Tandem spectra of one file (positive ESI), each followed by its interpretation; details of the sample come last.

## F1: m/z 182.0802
182.0795	33	precursor
172.1914	2
165.0526	81
165.0158	4
156.0139	5
147.0440	16	C9H7O2+
141.9632	4
138.0815	3
137.0779	3
136.0747	100	C8H10NO+
123.0439	26	C7H7O2+
123.0235	4
119.0513	10
114.0567	3
92.0546	5
Result: Level 2: Tyrosine | C9H11NO3 | [M+H]+ | NC(Cc1ccc(O)cc1)C(=O)O. Belongs to Organic acids and derivatives > Carboxylic acids and derivatives. It comes off at 0.3 min.

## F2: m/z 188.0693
188.0694	100	precursor
161.0143	5
155.0571	7
146.1145	5
146.0587	26	C9H8NO+
145.0807	10
144.0808	16	C10H10N+
143.0643	3
Result: Composition C11H10NO2+; not identified further. It comes off at 1.3 min.

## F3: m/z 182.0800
182.0809	32	precursor
166.0574	6
165.0542	88	C9H9O3+
159.9649	2
157.9760	3
147.0439	11	C9H7O2+
137.0836	4
136.0744	100	C8H10NO+
136.0418	3
123.0432	20	C7H7O2+
123.0199	3
119.0482	11	C8H7O+
113.9625	3
107.0062	3
95.0489	3
Result: Neutral formula C9H11NO3 ([M+H]+); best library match Tyrosine, SMILES NC(Cc1ccc(O)cc1)C(=O)O. Class: Organic acids and derivatives / Carboxylic acids and derivatives. It comes off at 0.4 min.

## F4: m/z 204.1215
204.1219	100	precursor
187.1099	3
168.0963	4
158.0783	4
145.0517	8
144.1012	2	C7H14NO2+
100.0740	4	C5H10NO+
85.0282	20	C4H5O2+
82.9424	3
Result: Composition C9H18NO4+; not identified further. It comes off at 0.3 min.

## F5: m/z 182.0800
182.0806	44	precursor
179.0142	4
166.0585	5
165.0535	100	C9H9O3+
160.0539	4
159.9746	5
148.0485	3
147.0432	17	C9H7O2+
147.0152	4
137.0760	5
136.0750	98	C8H10NO+
136.0428	2
124.0464	3
123.0435	22	C7H7O2+
119.0490	12	C8H7O+
107.0285	4
95.0462	3
Result: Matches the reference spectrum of Tyrosine. Formula C9H11NO3, ion [M+H]+, structure NC(Cc1ccc(O)cc1)C(=O)O. Belongs to Carboxylic acids and derivatives. It comes off at 0.4 min.

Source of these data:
Source: Homo sapiens
Instrument: maXis
Preparation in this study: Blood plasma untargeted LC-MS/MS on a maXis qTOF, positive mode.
Method: LC-MS/MS positive mode maXis
Material: blood plasma
Time: 005 min after dosing
Clinical group: before antibiotics
Treatment: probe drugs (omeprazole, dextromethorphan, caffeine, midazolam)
Title: INN - Drug Metabolism Blood
